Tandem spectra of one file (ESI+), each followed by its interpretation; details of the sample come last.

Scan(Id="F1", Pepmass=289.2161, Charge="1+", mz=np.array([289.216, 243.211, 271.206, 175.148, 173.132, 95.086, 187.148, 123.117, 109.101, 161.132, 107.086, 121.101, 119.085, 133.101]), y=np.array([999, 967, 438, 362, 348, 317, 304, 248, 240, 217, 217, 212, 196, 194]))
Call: The ion is C19H29O2+. Observed at 8.9 min.
Peak formulas, by exact mass: 95.086 = C7H11+ | 107.086 = C8H11+ | 109.101 = C8H13+ | 119.085 = C9H11+ | 123.117 = C9H15+ | 161.132 = C12H17+ | 173.132 = C13H17+ | 175.148 = C13H19+ | 187.148 = C14H19+ | 243.211 = C18H27+ (loss of CH2O2) | 271.206 = C19H27O+ (loss of H2O) | 289.216 = C19H29O2+ precursor

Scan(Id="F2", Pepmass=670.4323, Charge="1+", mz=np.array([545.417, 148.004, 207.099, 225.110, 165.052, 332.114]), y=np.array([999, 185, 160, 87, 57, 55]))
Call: Unassigned. Observed at 8.7 min.

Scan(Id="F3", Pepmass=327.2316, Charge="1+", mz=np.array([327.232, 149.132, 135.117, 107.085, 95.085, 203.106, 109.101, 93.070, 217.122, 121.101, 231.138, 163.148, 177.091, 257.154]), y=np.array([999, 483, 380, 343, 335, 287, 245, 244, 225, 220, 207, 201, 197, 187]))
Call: The ion is C22H31O2+. Observed at 8.6 min.
Peak formulas, by exact mass: 93.070 = C7H9+ | 95.085 = C7H11+ | 107.085 = C8H11+ | 109.101 = C8H13+ | 135.117 = C10H15+ | 149.132 = C11H17+ | 163.148 = C12H19+ | 177.091 = C11H13O2+ | 203.106 = C13H15O2+ | 217.122 = C14H17O2+ | 231.138 = C15H19O2+ (loss of C7H12) | 257.154 = C17H21O2+ (loss of C5H10) | 327.232 = C22H31O2+ precursor

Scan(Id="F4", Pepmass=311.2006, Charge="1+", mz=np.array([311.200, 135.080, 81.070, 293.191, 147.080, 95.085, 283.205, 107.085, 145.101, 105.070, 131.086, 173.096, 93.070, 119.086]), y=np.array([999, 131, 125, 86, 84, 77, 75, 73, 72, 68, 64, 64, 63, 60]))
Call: The ion is C21H27O2+. Observed at 9.2 min.
Peak formulas, by exact mass: 81.070 = C6H9+ | 93.070 = C7H9+ | 95.085 = C7H11+ | 105.070 = C8H9+ | 107.085 = C8H11+ | 119.086 = C9H11+ | 131.086 = C10H11+ | 135.080 = C9H11O+ | 145.101 = C11H13+ | 147.080 = C10H11O+ | 173.096 = C12H13O+ | 283.205 = C20H27O+ (loss of CO) | 293.191 = C21H25O+ (loss of H2O) | 311.200 = C21H27O2+ precursor

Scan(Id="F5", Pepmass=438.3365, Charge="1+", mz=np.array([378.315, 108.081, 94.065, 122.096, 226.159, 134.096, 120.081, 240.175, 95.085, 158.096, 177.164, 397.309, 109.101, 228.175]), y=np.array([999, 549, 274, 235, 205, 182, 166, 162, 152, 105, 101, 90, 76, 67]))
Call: The ion is C29H44NO2+. Observed at 8.8 min.
Peak formulas, by exact mass: 94.065 = C6H8N+ | 95.085 = C7H11+ | 108.081 = C7H10N+ | 109.101 = C8H13+ | 120.081 = C8H10N+ | 122.096 = C8H12N+ | 134.096 = C9H12N+ | 158.096 = C11H12N+ | 177.164 = C13H21+ | 226.159 = C16H20N+ | 228.175 = C16H22N+ | 240.175 = C17H22N+ | 378.315 = C27H40N+ (loss of C2H4O2) | 397.309 = C27H41O2+ (loss of C2H3N)

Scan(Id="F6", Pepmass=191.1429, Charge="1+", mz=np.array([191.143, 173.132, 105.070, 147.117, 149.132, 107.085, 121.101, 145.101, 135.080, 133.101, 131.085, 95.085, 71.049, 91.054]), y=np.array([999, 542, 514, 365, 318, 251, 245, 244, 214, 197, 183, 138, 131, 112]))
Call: The ion is C13H19O+. Observed at 9.0 min.
Peak formulas, by exact mass: 71.049 = C4H7O+ | 91.054 = C7H7+ | 95.085 = C7H11+ (loss of C6H8O) | 105.070 = C8H9+ (loss of C5H10O) | 107.085 = C8H11+ (loss of C5H8O) | 131.085 = C10H11+ (loss of C3H8O) | 135.080 = C9H11O+ (loss of C4H8) | 145.101 = C11H13+ (loss of C2H6O) | 147.117 = C11H15+ (loss of C2H4O) | 149.132 = C11H17+ (loss of C2H2O) | 173.132 = C13H17+ (loss of H2O) | 191.143 = C13H19O+ precursor

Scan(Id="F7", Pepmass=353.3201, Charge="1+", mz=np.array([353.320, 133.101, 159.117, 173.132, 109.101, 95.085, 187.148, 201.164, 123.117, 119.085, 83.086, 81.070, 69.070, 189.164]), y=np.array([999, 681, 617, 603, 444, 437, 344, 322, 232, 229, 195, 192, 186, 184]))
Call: The ion is C26H41+. Observed at 9.0 min.
Peak formulas, by exact mass: 69.070 = C5H9+ | 81.070 = C6H9+ | 83.086 = C6H11+ | 95.085 = C7H11+ | 109.101 = C8H13+ | 119.085 = C9H11+ | 123.117 = C9H15+ | 159.117 = C12H15+ | 173.132 = C13H17+ | 187.148 = C14H19+ | 189.164 = C14H21+ | 201.164 = C15H21+ | 353.320 = C26H41+ precursor

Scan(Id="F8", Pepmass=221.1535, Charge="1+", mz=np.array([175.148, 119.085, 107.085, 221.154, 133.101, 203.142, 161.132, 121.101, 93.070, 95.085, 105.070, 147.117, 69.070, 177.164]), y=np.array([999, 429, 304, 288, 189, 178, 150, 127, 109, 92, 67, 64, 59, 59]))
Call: The ion is C14H21O2+. Observed at 8.9 min.
Peak formulas, by exact mass: 69.070 = C5H9+ | 93.070 = C7H9+ | 95.085 = C7H11+ | 105.070 = C8H9+ | 107.085 = C8H11+ | 119.085 = C9H11+ | 147.117 = C11H15+ (loss of C3H6O2) | 161.132 = C12H17+ (loss of C2H4O2) | 175.148 = C13H19+ (loss of CH2O2) | 177.164 = C13H21+ (loss of CO2) | 203.142 = C14H19O+ (loss of H2O) | 221.154 = C14H21O2+ precursor

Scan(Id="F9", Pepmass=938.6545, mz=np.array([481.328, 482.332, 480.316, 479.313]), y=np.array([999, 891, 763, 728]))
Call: No annotation. Observed at 8.9 min.

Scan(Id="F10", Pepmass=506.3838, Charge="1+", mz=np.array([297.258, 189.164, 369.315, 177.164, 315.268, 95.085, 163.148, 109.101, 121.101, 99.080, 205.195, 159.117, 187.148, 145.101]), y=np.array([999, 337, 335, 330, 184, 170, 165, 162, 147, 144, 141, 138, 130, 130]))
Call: The ion is C30H52NO5+. Observed at 8.8 min.
Peak formulas, by exact mass: 95.085 = C7H11+ | 99.080 = C6H11O+ | 109.101 = C8H13+ | 145.101 = C11H13+ | 159.117 = C12H15+ | 163.148 = C12H19+ | 177.164 = C13H21+ | 187.148 = C14H19+ | 189.164 = C14H21+ | 205.195 = C15H25+ | 297.258 = C22H33+ | 315.268 = C22H35O+ | 369.315 = C26H41O+

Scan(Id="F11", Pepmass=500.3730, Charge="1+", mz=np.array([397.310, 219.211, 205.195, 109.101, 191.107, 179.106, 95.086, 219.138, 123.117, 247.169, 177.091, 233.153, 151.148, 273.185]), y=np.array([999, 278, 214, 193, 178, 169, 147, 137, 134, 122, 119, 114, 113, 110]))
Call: The ion is C31H50NO4+. Observed at 8.6 min.
Peak formulas, by exact mass: 95.086 = C7H11+ | 109.101 = C8H13+ | 123.117 = C9H15+ | 151.148 = C11H19+ | 177.091 = C11H13O2+ | 179.106 = C11H15O2+ | 191.107 = C12H15O2+ | 205.195 = C15H25+ | 219.138 = C14H19O2+ | 219.211 = C16H27+ | 233.153 = C15H21O2+ | 247.169 = C16H23O2+ | 273.185 = C18H25O2+ | 397.310 = C27H41O2+

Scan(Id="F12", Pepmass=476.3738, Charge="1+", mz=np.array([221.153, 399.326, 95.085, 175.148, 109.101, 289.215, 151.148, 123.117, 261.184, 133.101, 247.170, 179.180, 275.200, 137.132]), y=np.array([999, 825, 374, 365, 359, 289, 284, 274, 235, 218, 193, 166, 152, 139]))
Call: The ion is C29H50NO4+. Observed at 8.9 min.
Peak formulas, by exact mass: 95.085 = C7H11+ | 109.101 = C8H13+ | 123.117 = C9H15+ | 137.132 = C10H17+ | 151.148 = C11H19+ | 175.148 = C13H19+ | 179.180 = C13H23+ | 221.153 = C14H21O2+ | 247.170 = C16H23O2+ | 261.184 = C17H25O2+ | 275.200 = C18H27O2+ | 289.215 = C19H29O2+ | 399.326 = C27H43O2+ (loss of C2H7NO2)

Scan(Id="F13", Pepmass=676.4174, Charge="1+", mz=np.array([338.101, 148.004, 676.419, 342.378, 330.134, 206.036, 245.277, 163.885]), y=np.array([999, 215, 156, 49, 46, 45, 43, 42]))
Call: Unknown. Observed at 9.4 min.

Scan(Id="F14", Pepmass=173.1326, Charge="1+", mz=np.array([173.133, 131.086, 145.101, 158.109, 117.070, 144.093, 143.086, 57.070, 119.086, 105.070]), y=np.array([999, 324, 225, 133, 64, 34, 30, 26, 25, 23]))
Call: The ion is C13H17+. Observed at 9.0 min.
Peak formulas, by exact mass: 57.070 = C4H9+ | 105.070 = C8H9+ (loss of C5H8) | 117.070 = C9H9+ (loss of C4H8) | 119.086 = C9H11+ (loss of C4H6) | 131.086 = C10H11+ (loss of C3H6) | 143.086 = C11H11+ (loss of C2H6) | 144.093 = C11H12+• | 145.101 = C11H13+ (loss of C2H4) | 158.109 = C12H14+• | 173.133 = C13H17+ precursor

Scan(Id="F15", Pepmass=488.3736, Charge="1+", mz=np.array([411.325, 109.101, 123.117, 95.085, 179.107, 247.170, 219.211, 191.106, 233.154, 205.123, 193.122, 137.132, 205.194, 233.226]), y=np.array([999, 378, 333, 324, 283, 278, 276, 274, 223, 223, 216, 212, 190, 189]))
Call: The ion is C30H50NO4+. Observed at 8.8 min.
Peak formulas, by exact mass: 95.085 = C7H11+ | 109.101 = C8H13+ | 123.117 = C9H15+ | 137.132 = C10H17+ | 179.107 = C11H15O2+ | 191.106 = C12H15O2+ | 193.122 = C12H17O2+ | 205.123 = C13H17O2+ | 205.194 = C15H25+ | 219.211 = C16H27+ | 233.154 = C15H21O2+ | 233.226 = C17H29+ | 247.170 = C16H23O2+ | 411.325 = C28H43O2+ (loss of C2H7NO2)

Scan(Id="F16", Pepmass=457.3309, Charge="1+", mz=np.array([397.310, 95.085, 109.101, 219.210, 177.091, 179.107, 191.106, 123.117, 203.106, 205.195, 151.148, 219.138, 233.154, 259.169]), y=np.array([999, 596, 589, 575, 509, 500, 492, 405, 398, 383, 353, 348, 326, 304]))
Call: The ion is C29H45O4+. Observed at 8.6 min.
Peak formulas, by exact mass: 95.085 = C7H11+ | 109.101 = C8H13+ | 123.117 = C9H15+ | 151.148 = C11H19+ | 177.091 = C11H13O2+ | 179.107 = C11H15O2+ | 191.106 = C12H15O2+ | 203.106 = C13H15O2+ | 205.195 = C15H25+ | 219.138 = C14H19O2+ | 219.210 = C16H27+ | 233.154 = C15H21O2+ | 259.169 = C17H23O2+ | 397.310 = C27H41O2+ (loss of C2H4O2)

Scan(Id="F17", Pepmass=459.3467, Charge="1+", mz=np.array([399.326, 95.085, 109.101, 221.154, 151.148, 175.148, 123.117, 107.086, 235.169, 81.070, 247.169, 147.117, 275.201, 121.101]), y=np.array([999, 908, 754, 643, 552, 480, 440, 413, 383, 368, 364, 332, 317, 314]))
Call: C29H47O4+; most likely C29H46O4 as [M+H]+. No structure assigned. Observed at 8.9 min.
Peak formulas, by exact mass: 81.070 = C6H9+ | 95.085 = C7H11+ | 107.086 = C8H11+ | 109.101 = C8H13+ | 123.117 = C9H15+ | 147.117 = C11H15+ | 151.148 = C11H19+ | 175.148 = C13H19+ | 221.154 = C14H21O2+ | 235.169 = C15H23O2+ | 247.169 = C16H23O2+ | 275.201 = C18H27O2+ | 399.326 = C27H43O2+ (loss of C2H4O2)

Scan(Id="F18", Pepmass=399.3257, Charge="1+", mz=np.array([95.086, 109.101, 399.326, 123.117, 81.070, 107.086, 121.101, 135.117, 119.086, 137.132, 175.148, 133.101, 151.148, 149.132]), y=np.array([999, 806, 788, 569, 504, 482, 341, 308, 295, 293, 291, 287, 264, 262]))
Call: The ion is C27H43O2+. Possibly an in-source product of F12. Observed at 8.9 min.
Peak formulas, by exact mass: 81.070 = C6H9+ | 95.086 = C7H11+ | 107.086 = C8H11+ | 109.101 = C8H13+ | 119.086 = C9H11+ | 123.117 = C9H15+ | 135.117 = C10H15+ | 137.132 = C10H17+ | 149.132 = C11H17+ | 151.148 = C11H19+ | 175.148 = C13H19+ | 399.326 = C27H43O2+ precursor

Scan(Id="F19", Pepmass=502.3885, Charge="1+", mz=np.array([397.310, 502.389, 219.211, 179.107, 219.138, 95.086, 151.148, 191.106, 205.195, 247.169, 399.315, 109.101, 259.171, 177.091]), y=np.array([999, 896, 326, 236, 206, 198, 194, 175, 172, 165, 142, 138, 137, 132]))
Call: The ion is C31H52NO4+. Class: Prenol lipids. Observed at 8.6 min.
Peak formulas, by exact mass: 95.086 = C7H11+ | 109.101 = C8H13+ | 151.148 = C11H19+ | 177.091 = C11H13O2+ | 179.107 = C11H15O2+ | 191.106 = C12H15O2+ | 205.195 = C15H25+ | 219.138 = C14H19O2+ | 219.211 = C16H27+ | 247.169 = C16H23O2+ | 397.310 = C27H41O2+ | 502.389 = C31H52NO4+ precursor

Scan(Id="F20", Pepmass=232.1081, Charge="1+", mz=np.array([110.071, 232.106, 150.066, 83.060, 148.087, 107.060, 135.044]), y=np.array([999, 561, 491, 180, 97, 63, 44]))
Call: Not annotated. Observed at 9.4 min.

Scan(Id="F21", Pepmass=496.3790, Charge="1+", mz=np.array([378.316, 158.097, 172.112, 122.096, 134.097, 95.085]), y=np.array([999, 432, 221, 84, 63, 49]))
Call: The ion is C32H50NO3+. Observed at 9.1 min.
Peak formulas, by exact mass: 95.085 = C7H11+ | 122.096 = C8H12N+ | 134.097 = C9H12N+ | 158.097 = C11H12N+ | 172.112 = C12H14N+ | 378.316 = C27H40N+

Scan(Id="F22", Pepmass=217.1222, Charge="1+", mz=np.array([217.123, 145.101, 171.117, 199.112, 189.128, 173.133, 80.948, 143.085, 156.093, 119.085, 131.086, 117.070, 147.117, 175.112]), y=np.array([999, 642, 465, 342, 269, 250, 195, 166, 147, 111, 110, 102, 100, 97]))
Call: The ion is C14H17O2+. Observed at 8.7 min.
Peak formulas, by exact mass: 117.070 = C9H9+ | 119.085 = C9H11+ (loss of C5H6O2) | 131.086 = C10H11+ (loss of C4H6O2) | 143.085 = C11H11+ (loss of C3H6O2) | 145.101 = C11H13+ (loss of C3H4O2) | 147.117 = C11H15+ (loss of C3H2O2) | 156.093 = C12H12+• | 171.117 = C13H15+ (loss of CH2O2) | 173.133 = C13H17+ (loss of CO2) | 175.112 = C12H15O+ (loss of C2H2O) | 189.128 = C13H17O+ (loss of CO) | 199.112 = C14H15O+ (loss of H2O) | 217.123 = C14H17O2+ precursor

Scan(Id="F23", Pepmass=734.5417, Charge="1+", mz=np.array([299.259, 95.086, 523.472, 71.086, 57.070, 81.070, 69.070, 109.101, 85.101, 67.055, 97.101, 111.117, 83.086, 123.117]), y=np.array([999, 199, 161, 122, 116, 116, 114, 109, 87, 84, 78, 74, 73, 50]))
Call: C39H76NO11+; most likely C39H72O11 as [M+NH4]+. No structure assigned. Observed at 9.8 min.
Peak formulas, by exact mass: 57.070 = C4H9+ | 67.055 = C5H7+ | 69.070 = C5H9+ | 71.086 = C5H11+ | 81.070 = C6H9+ | 83.086 = C6H11+ | 85.101 = C6H13+ | 95.086 = C7H11+ | 97.101 = C7H13+ | 109.101 = C8H13+ | 111.117 = C8H15+ | 123.117 = C9H15+ | 299.259 = C18H35O3+ | 523.472 = C33H63O4+
Structure candidates for C39H72O11 [M+NH4]+, most likely first: 0.49 CCCCCCCCCCCCCCC(=O)OCC(COC1OC(C(=O)O)C(O)C(O)C1O)OC(=O)CCCCCCCCCCCCCC | 0.51 not listed

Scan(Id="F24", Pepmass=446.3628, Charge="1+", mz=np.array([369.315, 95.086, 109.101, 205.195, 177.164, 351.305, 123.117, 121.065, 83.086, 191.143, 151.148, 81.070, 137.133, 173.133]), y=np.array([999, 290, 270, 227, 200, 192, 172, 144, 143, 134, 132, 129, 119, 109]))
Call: C28H48NO3+; most likely C28H44O3 as [M+NH4]+. No structure assigned. Observed at 9.0 min.
Peak formulas, by exact mass: 81.070 = C6H9+ | 83.086 = C6H11+ | 95.086 = C7H11+ | 109.101 = C8H13+ | 121.065 = C8H9O+ | 123.117 = C9H15+ | 137.133 = C10H17+ | 151.148 = C11H19+ | 173.133 = C13H17+ | 177.164 = C13H21+ | 191.143 = C13H19O+ | 205.195 = C15H25+ | 351.305 = C26H39+ (loss of C2H9NO3) | 369.315 = C26H41O+ (loss of C2H7NO2)
Structure candidates for C28H44O3 [M+NH4]+, most likely first: 0.19 CCC1(C)CCCC2(C)C1CCC1(C)C3CC=C(C(C)=O)CC3(C)C(OC(C)=O)CC21 | 0.81 not listed

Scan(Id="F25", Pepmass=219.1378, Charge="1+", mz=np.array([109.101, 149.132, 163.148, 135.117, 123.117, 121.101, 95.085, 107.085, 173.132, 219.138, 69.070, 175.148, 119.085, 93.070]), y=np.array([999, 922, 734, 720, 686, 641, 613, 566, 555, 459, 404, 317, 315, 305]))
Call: The ion is C14H19O2+. Observed at 8.6 min.
Peak formulas, by exact mass: 69.070 = C5H9+ | 93.070 = C7H9+ | 95.085 = C7H11+ | 107.085 = C8H11+ | 109.101 = C8H13+ | 119.085 = C9H11+ | 123.117 = C9H15+ (loss of C5H4O2) | 135.117 = C10H15+ (loss of C4H4O2) | 149.132 = C11H17+ (loss of C3H2O2) | 163.148 = C12H19+ (loss of C2O2) | 173.132 = C13H17+ (loss of CH2O2) | 175.148 = C13H19+ (loss of CO2) | 219.138 = C14H19O2+ precursor

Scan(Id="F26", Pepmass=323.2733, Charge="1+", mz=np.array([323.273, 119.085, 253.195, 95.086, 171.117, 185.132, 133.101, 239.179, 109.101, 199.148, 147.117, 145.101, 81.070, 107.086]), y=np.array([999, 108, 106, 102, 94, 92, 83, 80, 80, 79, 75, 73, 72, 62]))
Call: The ion is C24H35+. Observed at 8.7 min.
Peak formulas, by exact mass: 81.070 = C6H9+ | 95.086 = C7H11+ | 107.086 = C8H11+ | 109.101 = C8H13+ | 119.085 = C9H11+ | 145.101 = C11H13+ | 147.117 = C11H15+ | 171.117 = C13H15+ | 185.132 = C14H17+ | 199.148 = C15H19+ | 239.179 = C18H23+ (loss of C6H12) | 253.195 = C19H25+ (loss of C5H10) | 323.273 = C24H35+ precursor

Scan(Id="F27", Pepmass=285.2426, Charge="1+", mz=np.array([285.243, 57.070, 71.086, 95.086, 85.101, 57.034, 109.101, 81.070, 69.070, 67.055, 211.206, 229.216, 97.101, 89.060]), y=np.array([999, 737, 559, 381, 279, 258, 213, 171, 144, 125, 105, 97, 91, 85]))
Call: The ion is C17H33O3+. Class: Glycerolipids. Observed at 9.7 min.
Peak formulas, by exact mass: 57.034 = C3H5O+ | 57.070 = C4H9+ | 67.055 = C5H7+ | 69.070 = C5H9+ | 71.086 = C5H11+ | 81.070 = C6H9+ | 85.101 = C6H13+ | 95.086 = C7H11+ | 97.101 = C7H13+ | 109.101 = C8H13+ | 211.206 = C14H27O+ (loss of C3H6O2) | 229.216 = C14H29O2+ (loss of C3H4O) | 285.243 = C17H33O3+ precursor

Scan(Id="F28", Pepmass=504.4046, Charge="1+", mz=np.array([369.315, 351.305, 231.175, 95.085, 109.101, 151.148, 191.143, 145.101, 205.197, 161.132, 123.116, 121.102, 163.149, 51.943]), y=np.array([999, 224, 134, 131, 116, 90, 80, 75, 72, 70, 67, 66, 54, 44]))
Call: C31H54NO4+; most likely C31H50O4 as [M+NH4]+. No structure assigned. Observed at 8.8 min.
Peak formulas, by exact mass: 95.085 = C7H11+ | 109.101 = C8H13+ | 123.116 = C9H15+ | 145.101 = C11H13+ | 151.148 = C11H19+ | 161.132 = C12H17+ | 163.149 = C12H19+ | 191.143 = C13H19O+ | 231.175 = C16H23O+ | 369.315 = C26H41O+

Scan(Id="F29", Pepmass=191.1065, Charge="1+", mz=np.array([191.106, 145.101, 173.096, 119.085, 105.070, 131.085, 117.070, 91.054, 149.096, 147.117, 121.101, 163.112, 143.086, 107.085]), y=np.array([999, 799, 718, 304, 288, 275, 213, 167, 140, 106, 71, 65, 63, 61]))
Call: The ion is C12H15O2+. Observed at 8.6 min.
Peak formulas, by exact mass: 91.054 = C7H7+ | 105.070 = C8H9+ (loss of C4H6O2) | 107.085 = C8H11+ (loss of C4H4O2) | 117.070 = C9H9+ (loss of C3H6O2) | 119.085 = C9H11+ (loss of C3H4O2) | 131.085 = C10H11+ (loss of C2H4O2) | 143.086 = C11H11+ (loss of CH4O2) | 145.101 = C11H13+ (loss of CH2O2) | 147.117 = C11H15+ (loss of CO2) | 149.096 = C10H13O+ (loss of C2H2O) | 163.112 = C11H15O+ (loss of CO) | 173.096 = C12H13O+ (loss of H2O) | 191.106 = C12H15O2+ precursor

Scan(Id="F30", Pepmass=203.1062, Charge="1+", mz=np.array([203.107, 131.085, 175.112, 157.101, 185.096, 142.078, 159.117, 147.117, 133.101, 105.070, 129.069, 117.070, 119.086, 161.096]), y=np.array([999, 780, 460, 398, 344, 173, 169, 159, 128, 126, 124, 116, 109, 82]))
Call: The ion is C13H15O2+. Observed at 8.6 min.
Peak formulas, by exact mass: 105.070 = C8H9+ (loss of C5H6O2) | 117.070 = C9H9+ (loss of C4H6O2) | 119.086 = C9H11+ (loss of C4H4O2) | 129.069 = C10H9+ (loss of C3H6O2) | 131.085 = C10H11+ (loss of C3H4O2) | 142.078 = C11H10+• | 147.117 = C11H15+ (loss of C2O2) | 157.101 = C12H13+ (loss of CH2O2) | 159.117 = C12H15+ (loss of CO2) | 161.096 = C11H13O+ (loss of C2H2O) | 175.112 = C12H15O+ (loss of CO) | 185.096 = C13H13O+ (loss of H2O) | 203.107 = C13H15O2+ precursor

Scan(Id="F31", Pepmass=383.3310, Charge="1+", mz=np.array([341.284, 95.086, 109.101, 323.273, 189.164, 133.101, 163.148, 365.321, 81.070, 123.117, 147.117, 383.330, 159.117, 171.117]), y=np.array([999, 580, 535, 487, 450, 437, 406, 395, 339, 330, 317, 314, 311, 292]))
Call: The ion is C27H43O+. Observed at 8.7 min.
Peak formulas, by exact mass: 81.070 = C6H9+ | 95.086 = C7H11+ | 109.101 = C8H13+ | 123.117 = C9H15+ | 147.117 = C11H15+ | 159.117 = C12H15+ | 163.148 = C12H19+ | 171.117 = C13H15+ | 189.164 = C14H21+ | 323.273 = C24H35+ (loss of C3H8O) | 341.284 = C24H37O+ (loss of C3H6) | 365.321 = C27H41+ (loss of H2O) | 383.330 = C27H43O+ precursor

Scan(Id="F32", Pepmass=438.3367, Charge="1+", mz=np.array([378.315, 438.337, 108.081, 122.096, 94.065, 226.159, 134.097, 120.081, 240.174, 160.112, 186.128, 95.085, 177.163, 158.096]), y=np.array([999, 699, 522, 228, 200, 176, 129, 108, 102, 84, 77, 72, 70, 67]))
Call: The ion is C29H44NO2+. Observed at 9.2 min.
Peak formulas, by exact mass: 94.065 = C6H8N+ | 95.085 = C7H11+ | 108.081 = C7H10N+ | 120.081 = C8H10N+ | 122.096 = C8H12N+ | 134.097 = C9H12N+ | 158.096 = C11H12N+ | 160.112 = C11H14N+ | 177.163 = C13H21+ | 186.128 = C13H16N+ | 226.159 = C16H20N+ | 240.174 = C17H22N+ | 378.315 = C27H40N+ (loss of C2H4O2) | 438.337 = C29H44NO2+ precursor

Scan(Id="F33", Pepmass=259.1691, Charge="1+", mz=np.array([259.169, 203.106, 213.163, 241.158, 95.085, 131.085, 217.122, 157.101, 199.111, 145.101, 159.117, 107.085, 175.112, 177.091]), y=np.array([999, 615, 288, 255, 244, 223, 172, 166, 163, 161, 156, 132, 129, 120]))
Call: The ion is C17H23O2+. Observed at 8.6 min.
Peak formulas, by exact mass: 95.085 = C7H11+ | 107.085 = C8H11+ | 131.085 = C10H11+ | 145.101 = C11H13+ | 157.101 = C12H13+ | 159.117 = C12H15+ | 175.112 = C12H15O+ (loss of C5H8O) | 177.091 = C11H13O2+ (loss of C6H10) | 199.111 = C14H15O+ (loss of C3H8O) | 203.106 = C13H15O2+ (loss of C4H8) | 213.163 = C16H21+ (loss of CH2O2) | 217.122 = C14H17O2+ (loss of C3H6) | 241.158 = C17H21O+ (loss of H2O) | 259.169 = C17H23O2+ precursor

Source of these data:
Source given for the study: environmental samples
MS platform: Q Exactive
Study design: Environmental samples from many habitats (soil, sediment, water, plants, animals) contributed to the Earth Microbiome Project were profiled by untargeted LC-MS/MS. The design is a cross-habitat survey without a single intervention; blanks and QC mixes are included.
Method: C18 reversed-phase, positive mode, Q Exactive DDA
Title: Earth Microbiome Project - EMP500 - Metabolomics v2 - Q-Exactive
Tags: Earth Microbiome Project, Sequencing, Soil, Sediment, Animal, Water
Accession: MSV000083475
